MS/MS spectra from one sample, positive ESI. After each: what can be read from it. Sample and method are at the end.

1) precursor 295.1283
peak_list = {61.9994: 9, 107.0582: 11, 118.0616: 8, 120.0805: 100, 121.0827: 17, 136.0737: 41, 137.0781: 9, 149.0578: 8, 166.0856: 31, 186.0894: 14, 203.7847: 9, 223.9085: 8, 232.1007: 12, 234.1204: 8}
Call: C14H19N2O5+; most likely C14H18N2O5 as [M+H]+. No structure assigned. Class: Carboxylic acids and derivatives. Eluted at 1.6 min.
Structure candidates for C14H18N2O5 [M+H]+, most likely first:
  0.38 Glutamylphenylalanine, NC(CCC(=O)NC(Cc1ccccc1)C(=O)O)C(=O)O
  0.62 none of these

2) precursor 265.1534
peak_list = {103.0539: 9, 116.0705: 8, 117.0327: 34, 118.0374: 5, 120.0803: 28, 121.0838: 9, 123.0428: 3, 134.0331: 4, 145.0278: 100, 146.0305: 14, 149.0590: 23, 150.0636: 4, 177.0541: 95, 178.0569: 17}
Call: [M+H]+ of C14H20N2O3. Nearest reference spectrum Feruloylputrescine, COc1cc(C=CC(=O)NCCCCN)ccc1O; the fit is partial, so an isomer is as likely. Compound class: Cinnamic acids and derivatives. Eluted at 2.3 min.

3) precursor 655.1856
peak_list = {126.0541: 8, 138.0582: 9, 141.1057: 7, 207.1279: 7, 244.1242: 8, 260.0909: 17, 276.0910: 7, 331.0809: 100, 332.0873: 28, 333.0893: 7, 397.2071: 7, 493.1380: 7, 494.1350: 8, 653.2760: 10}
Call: The ion is C29H35O17+. Eluted at 2.7 min.

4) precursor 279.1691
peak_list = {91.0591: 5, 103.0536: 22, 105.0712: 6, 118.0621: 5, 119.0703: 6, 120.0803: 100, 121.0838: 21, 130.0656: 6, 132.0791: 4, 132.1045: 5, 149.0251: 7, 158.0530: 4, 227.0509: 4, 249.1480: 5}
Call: C15H23N2O3+; most likely C15H22N2O3 as [M+H]+. No structure assigned. Class: Carboxylic acids and derivatives. Eluted at 3.0 min.

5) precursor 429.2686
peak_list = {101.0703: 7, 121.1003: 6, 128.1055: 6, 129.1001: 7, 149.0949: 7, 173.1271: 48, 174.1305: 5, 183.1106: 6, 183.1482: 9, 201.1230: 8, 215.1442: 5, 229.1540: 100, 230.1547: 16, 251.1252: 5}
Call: C20H37N4O6+; most likely C20H36N4O6 as [M+H]+. No structure assigned. Eluted at 3.2 min.
Structure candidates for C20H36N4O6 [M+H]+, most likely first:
  0.07 CCC(C)C(NC(=O)C1CCCN1C(=O)C(NC(=O)C(N)C(C)O)C(C)C)C(=O)O (in silico)
  0.06 CC(C)CC(NC(=O)C1CCCN1C(=O)C(NC(=O)C(N)C(C)O)C(C)C)C(=O)O (in silico)
  0.87 none of these

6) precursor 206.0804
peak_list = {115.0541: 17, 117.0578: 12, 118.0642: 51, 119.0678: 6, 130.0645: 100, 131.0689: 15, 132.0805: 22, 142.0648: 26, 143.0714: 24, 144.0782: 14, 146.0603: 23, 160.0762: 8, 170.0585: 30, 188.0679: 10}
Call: Level 3: C11H11NO3 | [M+H]+ | Indolelactic acid or isomer | O=C(O)C(O)Cc1c[nH]c2ccccc12. (Organoheterocyclic compounds > Indoles and derivatives). Eluted at 3.2 min.

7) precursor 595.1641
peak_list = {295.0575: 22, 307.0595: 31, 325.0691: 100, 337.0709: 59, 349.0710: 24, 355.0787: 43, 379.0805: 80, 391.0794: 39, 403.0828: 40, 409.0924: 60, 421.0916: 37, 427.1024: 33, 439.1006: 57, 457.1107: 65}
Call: C27H30O15, seen as [M+H]+. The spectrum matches Vicenin 2, c1(O)c(C2OC(CO)C(O)C(O)C2O)c(O)c(C2OC(CO)C(O)C(O)C2O)c2oc(-c3ccc(O)cc3)cc(=O)c12 (MSI level 2). Alternative with the same formula: 5,7-dihydroxy-3-(4-hydroxyphenyl)-6,8-bis[3,4,5-trihydroxy-6-(hydroxymethyl)oxan-2-yl]chromen-4-one (O=c1c(-c2ccc(O)cc2)coc2c(C3OC(CO)C(O)C(O)C3O)c(O)c(C3OC(CO)C(O)C(O)C3O)c(O)c12). Class: Flavonoids. Eluted at 3.3 min.

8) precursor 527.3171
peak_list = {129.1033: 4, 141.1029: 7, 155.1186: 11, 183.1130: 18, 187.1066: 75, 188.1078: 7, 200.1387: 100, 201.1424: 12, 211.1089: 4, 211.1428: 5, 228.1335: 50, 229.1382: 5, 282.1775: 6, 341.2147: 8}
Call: C24H43N6O7+; most likely C24H42N6O7 as [M+H]+. No structure assigned. Class: Polypeptides. Eluted at 3.6 min.

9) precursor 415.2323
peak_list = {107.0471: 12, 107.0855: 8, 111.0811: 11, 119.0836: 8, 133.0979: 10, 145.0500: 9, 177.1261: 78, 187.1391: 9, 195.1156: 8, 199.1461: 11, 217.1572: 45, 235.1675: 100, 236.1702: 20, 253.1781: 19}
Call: C21H35O8+; most likely C21H34O8 as [M+H]+. No structure assigned. Class: Prenol lipids. Eluted at 3.8 min.

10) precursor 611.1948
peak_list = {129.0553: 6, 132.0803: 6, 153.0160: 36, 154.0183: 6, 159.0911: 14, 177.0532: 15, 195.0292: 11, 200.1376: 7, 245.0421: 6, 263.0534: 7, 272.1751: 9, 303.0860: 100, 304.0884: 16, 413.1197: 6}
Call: Hesperidin, COc1ccc(C2CC(=O)c3c(O)cc(OC4OC(COC5OC(C)C(O)C(O)C5O)C(O)C(O)C4O)cc3O2)cc1O or a close isomer (C28H34O15, [M+H]+). Class: Flavonoids. Eluted at 3.8 min.
Structure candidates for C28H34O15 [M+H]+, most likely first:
  0.48 Hesperidin, COc1ccc(C2CC(=O)c3c(O)cc(OC4OC(COC5OC(C)C(O)C(O)C5O)C(O)C(O)C4O)cc3O2)cc1O
  0.12 Neohesperidin, COc1ccc(C2CC(=O)c3c(O)cc(OC4OC(CO)C(O)C(O)C4OC4OC(C)C(O)C(O)C4O)cc3O2)cc1O
  0.06 COc1cc(O)cc(C2CC(=O)c3c(O)cc(OC4OC(CO)C(O)C(O)C4OC4OC(C)C(O)C(O)C4O)cc3O2)c1
  0.04 COc1ccc(C2CC(=O)c3c(O)cc(OC4OC(C)C(O)C(O)C4OC4OC(CO)C(O)C(O)C4O)cc3O2)cc1O
  0.30 none of these

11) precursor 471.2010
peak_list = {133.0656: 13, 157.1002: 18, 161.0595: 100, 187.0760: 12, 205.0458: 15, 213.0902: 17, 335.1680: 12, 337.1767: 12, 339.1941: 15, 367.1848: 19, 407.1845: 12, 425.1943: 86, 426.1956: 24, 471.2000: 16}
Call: [M+H]+ of C26H30O8. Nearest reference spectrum Limonin, CC1(C)OC2CC(=O)OCC23C1CC(=O)C1(C)C3CCC2(C)C(c3ccoc3)OC(=O)C3OC321; the fit is partial, so an isomer is as likely. Belongs to Prenol lipids. Eluted at 3.8 min.

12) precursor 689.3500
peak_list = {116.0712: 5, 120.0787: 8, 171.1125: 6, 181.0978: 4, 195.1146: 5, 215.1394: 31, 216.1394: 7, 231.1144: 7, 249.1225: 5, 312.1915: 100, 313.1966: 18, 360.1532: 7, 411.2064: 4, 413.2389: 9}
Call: C33H49N6O10+; most likely C33H48N6O10 as [M+H]+. No structure assigned. Class: Polypeptides. Eluted at 4.0 min.
Structure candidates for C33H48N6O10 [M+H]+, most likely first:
  0.21 CC(C)C(NC(=O)C1CCCN1C(=O)C1CCCN1C(=O)C(NC(=O)C(Cc1ccccc1)NC(=O)C(N)CCC(=O)O)C(C)O)C(=O)O (in silico)
  0.79 none of these

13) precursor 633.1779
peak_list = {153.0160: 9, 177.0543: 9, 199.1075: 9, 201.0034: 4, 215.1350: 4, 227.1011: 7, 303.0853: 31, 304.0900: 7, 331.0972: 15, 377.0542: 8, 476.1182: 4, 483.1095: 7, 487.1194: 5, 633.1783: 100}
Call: Neohesperidin, COc1ccc(C2CC(=O)c3c(O)cc(OC4OC(CO)C(O)C(O)C4OC4OC(C)C(O)C(O)C4O)cc3O2)cc1O or a close isomer (C28H34O15, [M+Na]+). Class: Flavonoids. Eluted at 4.5 min.
Structure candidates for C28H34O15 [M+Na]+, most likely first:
  0.30 Neohesperidin, COc1ccc(C2CC(=O)c3c(O)cc(OC4OC(CO)C(O)C(O)C4OC4OC(C)C(O)C(O)C4O)cc3O2)cc1O
  0.13 Hesperidin, COc1ccc(C2CC(=O)c3c(O)cc(OC4OC(COC5OC(C)C(O)C(O)C5O)C(O)C(O)C4O)cc3O2)cc1O
  0.08 COc1cc(C2CC(=O)c3c(O)cc(OC4OC(CO)C(O)C(O)C4OC4OC(C)C(O)C(O)C4O)cc3O2)ccc1O
  0.07 COc1ccc(C=CC(=O)c2c(O)cc(OC3OC(CO)C(O)C(O)C3OC3OC(C)C(O)C(O)C3O)cc2O)cc1O
  0.06 Clematin, COc1cc(C2CC(=O)c3c(O)cc(OC4OC(COC5OC(C)C(O)C(O)C5O)C(O)C(O)C4O)cc3O2)ccc1O
  0.36 none of these

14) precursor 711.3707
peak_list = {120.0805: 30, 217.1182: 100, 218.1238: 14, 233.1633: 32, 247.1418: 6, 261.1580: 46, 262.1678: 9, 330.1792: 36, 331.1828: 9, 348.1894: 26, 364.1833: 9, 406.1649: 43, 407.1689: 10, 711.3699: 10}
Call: C36H51N6O9+; most likely C36H50N6O9 as [M+H]+. No structure assigned. Class: Polypeptides. Eluted at 4.9 min.

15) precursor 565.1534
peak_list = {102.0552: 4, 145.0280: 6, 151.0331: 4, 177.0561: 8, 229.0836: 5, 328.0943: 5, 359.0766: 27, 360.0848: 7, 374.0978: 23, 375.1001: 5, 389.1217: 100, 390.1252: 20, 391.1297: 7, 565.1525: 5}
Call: C26H29O14+; most likely C26H28O14 as [M+H]+. No structure assigned. Class: Flavonoids. Eluted at 5.1 min.

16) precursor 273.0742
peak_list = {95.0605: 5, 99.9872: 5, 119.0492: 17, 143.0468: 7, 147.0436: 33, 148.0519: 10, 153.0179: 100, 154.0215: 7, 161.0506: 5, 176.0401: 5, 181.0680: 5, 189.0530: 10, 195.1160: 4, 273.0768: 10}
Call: The ion is C15H13O5+. Eluted at 5.7 min.
Structure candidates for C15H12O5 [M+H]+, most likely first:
  0.07 Naringenin chalcone, O=C(C=Cc1ccc(O)cc1)c1c(O)cc(O)cc1O
  0.03 naringenin, O=C1CC(c2ccc(O)cc2)Oc2cc(O)cc(O)c21
  0.90 none of these

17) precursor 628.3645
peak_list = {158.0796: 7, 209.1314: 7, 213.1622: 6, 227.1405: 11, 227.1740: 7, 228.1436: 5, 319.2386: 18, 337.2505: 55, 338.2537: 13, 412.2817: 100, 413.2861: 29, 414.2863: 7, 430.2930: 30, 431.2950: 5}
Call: C32H54NO11+; most likely C32H53NO11 as [M+H]+. No structure assigned. Class: Steroids and steroid derivatives. Eluted at 5.9 min.
Structure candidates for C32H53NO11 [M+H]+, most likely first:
  0.18 CC(CCC(=O)NCC(=O)O)C1CCC2C3C(O)CC4CC(OC5OC(CO)C(O)C(O)C5O)CCC4(C)C3CC(O)C12C (in silico)
  0.82 none of these

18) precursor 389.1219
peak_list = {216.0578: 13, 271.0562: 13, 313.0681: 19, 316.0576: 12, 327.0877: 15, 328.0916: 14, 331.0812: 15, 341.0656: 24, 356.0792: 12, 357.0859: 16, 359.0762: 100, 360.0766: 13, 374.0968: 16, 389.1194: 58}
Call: C20H21O8+; most likely C20H20O8 as [M+H]+. No structure assigned. Class: Flavonoids. Eluted at 6.2 min.

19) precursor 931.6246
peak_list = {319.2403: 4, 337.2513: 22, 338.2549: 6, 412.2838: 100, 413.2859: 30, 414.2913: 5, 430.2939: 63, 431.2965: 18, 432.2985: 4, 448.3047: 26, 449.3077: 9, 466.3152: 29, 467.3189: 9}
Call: The ion is C52H87N2O12+. Class: Steroids and steroid derivatives. Eluted at 6.4 min.
Structure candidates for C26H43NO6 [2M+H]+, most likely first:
  0.30 glycocholic acid, CC(CCC(=O)NCC(=O)O)C1CCC2C3C(O)CC4CC(O)CCC4(C)C3CC(O)C12C
  0.70 none of these

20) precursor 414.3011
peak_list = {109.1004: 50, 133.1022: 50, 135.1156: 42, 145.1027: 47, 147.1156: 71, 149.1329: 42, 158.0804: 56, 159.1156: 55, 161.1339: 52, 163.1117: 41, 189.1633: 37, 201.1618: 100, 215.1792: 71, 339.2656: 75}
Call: The ion is C26H40NO3+. Class: Steroids and steroid derivatives. May be an in-source fragment. Eluted at 7.2 min.

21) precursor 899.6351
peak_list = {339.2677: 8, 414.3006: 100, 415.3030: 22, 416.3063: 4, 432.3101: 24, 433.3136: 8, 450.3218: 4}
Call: The ion is C52H87N2O10+. Class: Steroids and steroid derivatives. Eluted at 7.3 min.
Structure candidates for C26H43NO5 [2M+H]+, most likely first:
  0.30 Glycoursodeoxycholic acid, CC(CCC(=O)NCC(=O)O)C1CCC2C3C(O)CC4CC(O)CCC4(C)C3CCC12C
  0.06 glycodeoxycholic acid, CC(CCC(=O)NCC(=O)O)C1CCC2C3CCC4CC(O)CCC4(C)C3CC(O)C12C
  0.05 Glycohyodeoxycholic acid, CC(CCC(=O)NCC(=O)O)C1CCC2C3CC(O)C4CC(O)CCC4(C)C3CCC12C
  0.59 none of these

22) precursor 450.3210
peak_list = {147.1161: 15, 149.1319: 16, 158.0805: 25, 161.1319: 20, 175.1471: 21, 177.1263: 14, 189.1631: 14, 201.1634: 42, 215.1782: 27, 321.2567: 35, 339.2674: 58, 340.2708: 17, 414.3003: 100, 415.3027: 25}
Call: The ion is C26H44NO5+. Class: Steroids and steroid derivatives. May be an in-source fragment. Eluted at 7.3 min.

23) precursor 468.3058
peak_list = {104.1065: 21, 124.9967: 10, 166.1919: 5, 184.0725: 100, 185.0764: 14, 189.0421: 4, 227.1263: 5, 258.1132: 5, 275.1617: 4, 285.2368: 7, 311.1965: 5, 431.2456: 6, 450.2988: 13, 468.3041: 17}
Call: Lipid: LPC 14:0 (C22H46NO7P, [M+H]+). Eluted at 8.2 min.

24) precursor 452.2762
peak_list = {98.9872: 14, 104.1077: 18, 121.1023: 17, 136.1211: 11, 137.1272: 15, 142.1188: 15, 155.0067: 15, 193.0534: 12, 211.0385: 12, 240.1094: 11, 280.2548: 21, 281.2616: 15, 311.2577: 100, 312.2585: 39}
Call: Lipid: LPE 16:1 (C21H42NO7P, [M+H]+). Eluted at 8.5 min.

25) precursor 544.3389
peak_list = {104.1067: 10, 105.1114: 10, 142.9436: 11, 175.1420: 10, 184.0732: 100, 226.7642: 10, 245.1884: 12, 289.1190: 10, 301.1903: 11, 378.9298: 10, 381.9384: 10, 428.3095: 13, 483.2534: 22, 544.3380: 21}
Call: Level 3: LPC 20:4 | C28H50NO7P | [M+H]+. Eluted at 8.9 min.

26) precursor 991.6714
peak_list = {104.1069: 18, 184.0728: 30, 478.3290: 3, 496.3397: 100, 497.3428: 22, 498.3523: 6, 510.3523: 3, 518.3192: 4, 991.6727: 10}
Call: The ion is C48H101N2O14P2+. Class: Glycerophospholipids. Eluted at 9.2 min.

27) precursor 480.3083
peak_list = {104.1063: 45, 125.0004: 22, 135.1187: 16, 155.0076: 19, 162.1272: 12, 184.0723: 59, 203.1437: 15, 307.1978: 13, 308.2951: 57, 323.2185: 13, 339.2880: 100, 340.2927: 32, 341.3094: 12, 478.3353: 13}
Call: The ion is C23H47NO7P+. Class: Glycerophospholipids. Eluted at 9.3 min.

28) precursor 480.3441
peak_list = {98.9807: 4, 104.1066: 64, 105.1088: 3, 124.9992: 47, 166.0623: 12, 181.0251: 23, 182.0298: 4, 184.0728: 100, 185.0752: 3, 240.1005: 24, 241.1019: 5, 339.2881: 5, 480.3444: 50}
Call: C24H51NO6P+; most likely C24H50NO6P as [M+H]+. No structure assigned. Class: Glycerophospholipids. Eluted at 9.4 min.

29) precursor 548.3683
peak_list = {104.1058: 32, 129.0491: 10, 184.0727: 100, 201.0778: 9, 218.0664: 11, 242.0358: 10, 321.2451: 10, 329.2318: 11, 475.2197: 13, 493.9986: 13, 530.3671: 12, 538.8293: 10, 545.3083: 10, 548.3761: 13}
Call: [M+H]+ of LPC 20:2, C28H54NO7P (rule-based lipid annotation). Eluted at 9.7 min.

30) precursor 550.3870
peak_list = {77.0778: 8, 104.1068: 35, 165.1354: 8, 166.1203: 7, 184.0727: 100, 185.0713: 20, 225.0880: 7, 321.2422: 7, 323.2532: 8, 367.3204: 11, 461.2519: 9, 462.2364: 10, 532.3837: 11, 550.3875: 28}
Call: Lipid: LPC 20:1 (C28H56NO7P, [M+H]+). Eluted at 10.3 min.

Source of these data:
Organisms in the study include: Homo sapiens, Rattus norvegicus
MS platform: maXis
Preparation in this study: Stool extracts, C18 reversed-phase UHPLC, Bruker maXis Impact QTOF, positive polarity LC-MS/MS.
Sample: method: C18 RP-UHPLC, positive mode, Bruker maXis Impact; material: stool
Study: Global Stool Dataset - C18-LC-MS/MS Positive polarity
Tags: Stool
Repository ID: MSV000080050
